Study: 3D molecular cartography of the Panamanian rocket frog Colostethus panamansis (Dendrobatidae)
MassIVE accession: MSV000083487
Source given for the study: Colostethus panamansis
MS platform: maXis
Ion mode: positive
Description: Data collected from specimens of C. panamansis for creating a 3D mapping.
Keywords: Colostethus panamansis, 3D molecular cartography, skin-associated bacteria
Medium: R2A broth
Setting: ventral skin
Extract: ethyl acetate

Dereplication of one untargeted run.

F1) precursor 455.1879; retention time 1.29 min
108.044 5
126.056 42 C6H8NO2+
138.055 100 C7H8NO2+
139.059 14
144.067 11 C6H10NO3+
150.060 5
151.057 5
162.078 33 C6H12NO4+
167.085 9
168.067 20 C8H10NO3+
180.090 6
185.957 5
186.072 9
188.203 6
209.105 6
210.083 6
249.897 6
258.103 11
276.106 9 C11H18NO7+
283.078 4
315.877 5
328.886 5
329.935 4
360.845 4
376.026 5
378.862 6
380.922 5
401.919 5
406.847 5
Assignment: C17H30N2O12, [M+H]+: (G)(NAM)-None or an isomer (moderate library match). CC(=O)NC1C(O)OC(CO)C(OC2OC(CO)C(O)C(O)C2N)C1OC(C)C(=O)O. (Organic oxygen compounds > Organooxygen compounds)

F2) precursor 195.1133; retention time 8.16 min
98.061 86 C5H8NO+ (C5H7NO lost)
107.048 9 C7H7O+ (C3H8N2O lost)
132.042 4
135.043 9 C8H7O2+ (C2H8N2 lost)
149.111 4
151.126 4
154.068 5
156.903 4
188.974 4
193.101 9
195.113 100 precursor
Assignment: Ion formula C10H15N2O2+; adduct and structure open. Estimated probability 1.00.

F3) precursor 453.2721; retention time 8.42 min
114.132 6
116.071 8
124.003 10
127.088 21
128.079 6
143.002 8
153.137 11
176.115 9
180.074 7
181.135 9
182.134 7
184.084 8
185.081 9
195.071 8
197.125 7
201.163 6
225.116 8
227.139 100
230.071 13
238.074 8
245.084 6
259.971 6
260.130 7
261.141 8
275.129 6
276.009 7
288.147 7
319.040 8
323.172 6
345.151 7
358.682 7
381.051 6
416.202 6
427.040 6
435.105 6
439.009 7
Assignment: Unassigned.

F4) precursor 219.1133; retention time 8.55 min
102.041 9
103.056 5
105.068 7 C8H9+
119.917 6
120.082 100 C8H10N+ (C4H5NO2 lost)
121.086 10
121.101 6 C9H13+ (C3H2N2O2 lost)
123.083 7
128.058 16
130.070 6
131.973 7
132.935 6
146.098 29 C10H12N+ (C2H3NO2 lost)
150.100 6
174.042 5
Assignment: Ion C12H15N2O2+, likely [M+H]+ of C12H14N2O2; structure open. Likely class: Carboxylic acids and derivatives. Estimated probability 0.94.
Structure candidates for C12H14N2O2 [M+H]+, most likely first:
45% Cyclo(L-Phe-Ala), CC1NC(=O)C(Cc2ccccc2)NC1=O
55% none of these

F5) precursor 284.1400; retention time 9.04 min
130.065 100 C9H8N+ indolylmethyl (quinolinium)
131.067 15
159.092 7 C10H11N2+ tryptophan immonium
170.061 13 C11H8NO+
Assignment: Putatively cyclo(L-Trp-L-Pro) (C16H17N3O2, [M+H]+): O=C1NC(Cc2c[nH]c3ccccc23)C(=O)N2CCCC12. Compound class: Carboxylic acids and derivatives.

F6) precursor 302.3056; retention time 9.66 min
102.090 6 C5H12NO+
106.089 4
119.082 2
121.074 2
121.097 2
123.113 2
125.093 2
131.086 2
135.116 2 C10H15+
140.966 2
144.085 2
158.116 2
161.093 2
175.109 2
189.005 2
195.140 2
199.065 2
209.163 2
217.079 2
236.088 2
240.263 2
249.213 2
250.212 2
251.167 2
258.276 3
259.120 4
259.217 2
265.177 2
266.178 2
283.172 2
284.244 2
284.292 23 C18H38NO+ (H2O lost)
285.299 3
300.351 2
302.303 100 precursor
Assignment: Ion formula C18H40NO2+; adduct and structure open. Estimated probability 0.97.

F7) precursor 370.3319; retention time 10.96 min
95.085 17 C7H11+
97.065 7 C6H9O+
105.066 13
107.085 35 C8H11+
108.092 7
109.103 31 C8H13+
111.128 7
112.085 7
121.102 29 C9H13+
123.083 9
123.115 18 C9H15+
133.097 6
135.115 36
136.121 6
139.112 6 C9H15O+
145.098 9
146.111 6
147.115 9 C11H15+
149.133 23 C11H17+
151.150 6 C11H19+
159.116 8 C12H15+
175.149 14 C13H19+
177.161 8
179.184 6
187.142 8
249.230 6
297.198 6
299.275 27 C22H35+ (H9NO3 lost)
300.273 23
317.284 75 C22H37O+ (2 H2O + NH3 lost)
318.292 23
333.276 6
335.296 100 C22H39O2+ (H2O + NH3 lost)
336.293 32 C21H38NO2+ (CH6O lost)
352.321 19 C22H42NO2+ (H2O lost)
368.384 6
Assignment: Ion formula C22H44NO3+; adduct and structure open. Estimated probability 0.91.

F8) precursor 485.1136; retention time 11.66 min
121.087 8 C5H13O3+
167.054 10
169.028 8
184.891 7
202.115 7
205.079 7
223.064 16
225.047 26
226.043 30
227.041 17
228.015 8
228.042 12
229.025 8
231.104 8
232.990 10
241.077 8
245.035 7
246.150 8
267.006 8
268.980 7
271.000 12
287.010 7
299.064 22
300.059 13
301.055 15
302.060 9
303.059 8
311.289 7
312.186 7
315.204 7
357.065 11
428.282 7
467.257 8
483.213 7
483.308 7
485.112 100 precursor
Assignment: Ion formula C23H21F3N2NaO3S+; adduct and structure open. This ion alone may not settle the call. Estimated probability 0.90.

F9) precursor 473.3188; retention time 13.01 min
249.067 15 C13H14O3P+
250.070 7
305.128 49 C17H22O3P+
306.129 10
347.171 7
361.192 100 C21H30O3P+
362.196 15
417.255 16 C25H38O3P+ (C4H8 lost)
Assignment: Ion C29H46O3P+, likely [M+H]+ of C29H45O3P; structure open. Likely class: Benzene and substituted derivatives. Estimated probability 0.93.
Structure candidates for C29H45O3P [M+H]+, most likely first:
25% CC(C)(C)c1ccc(OP(C)(=O)Oc2ccc(C(C)(C)C)cc2C(C)(C)C)c(C(C)(C)C)c1
14% bis(2,4-ditert-butylphenyl) methyl phosphite, COP(Oc1ccc(C(C)(C)C)cc1C(C)(C)C)Oc1ccc(C(C)(C)C)cc1C(C)(C)C
11% Cc1cc(C(C)(C)C)c(OP(O)Oc2ccc(C(C)(C)C)cc2C(C)(C)C)c(C(C)(C)C)c1
50% none of these

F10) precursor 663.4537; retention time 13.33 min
147.117 5
225.120 4
363.175 5
383.146 9
439.206 42 C26H32O4P+
440.201 9
495.266 100 C30H40O4P+
496.269 42
497.268 10
551.328 73 C34H48O4P+
552.328 18
606.401 7
607.391 62 C38H56O4P+ (C4H8 lost)
608.396 7
661.546 11
663.457 14 precursor
Assignment: Formula C42H63O4P, ion [M+H]+. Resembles Tris(2,4-di-tert-butylphenyl)phosphate (CC(C)(C)c1ccc(OP(=O)(Oc2ccc(C(C)(C)C)cc2C(C)(C)C)Oc2ccc(C(C)(C)C)cc2C(C)(C)C)c(C(C)(C)C)c1) but not peak for peak; possibly an isomer. Class: Organic acids and derivatives / Organic phosphoric acids and derivatives.

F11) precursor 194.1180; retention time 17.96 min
107.050 43 C7H7O+ (C4H9NO lost)
135.043 100 C8H7O2+ (C3H9N lost)
136.048 12
194.118 9 precursor
Assignment: Ion formula C11H16NO2+; adduct and structure open. Estimated probability 1.00.
Structure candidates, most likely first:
14% (4-carboxyphenyl)methyl-trimethylazanium, C[N+](C)(C)Cc1ccc(C(=O)O)cc1 as [M]+
3% 2-phenyl-2-(trimethylazaniumyl)acetate, C[N+](C)(C)C(C(=O)[O-])c1ccccc1 as [M+H]+
3% C[N+](C)(C)CC(=O)c1ccc(O)cc1 as [M]+ (in silico)
80% none of these

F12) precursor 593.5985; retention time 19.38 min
309.323 16 C20H41N2+
310.310 100 C20H40NO+
311.314 22
327.336 23 C20H43N2O+
328.337 7
Assignment: Ion C38H77N2O2+, likely [M+H]+ of C38H76N2O2; structure open. Likely class: Fatty Acyls. Estimated probability 0.97.
Structure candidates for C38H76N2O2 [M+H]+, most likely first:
61% CCCCCCCCCCCCCCCCCC(=O)NCCNC(=O)CCCCCCCCCCCCCCCCC
39% none of these

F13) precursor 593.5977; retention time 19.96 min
309.328 21 C20H41N2+
310.310 100 C20H40NO+
311.312 16
327.338 18 C20H43N2O+
328.343 7
338.343 5 C22H44NO+
547.289 4
Assignment: Ion C38H77N2O2+, likely [M+H]+ of C38H76N2O2; structure open. Likely class: Fatty Acyls. Estimated probability 0.95.
Structure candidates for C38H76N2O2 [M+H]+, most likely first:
60% CCCCCCCCCCCCCCCCCC(=O)NCCNC(=O)CCCCCCCCCCCCCCCCC
40% none of these
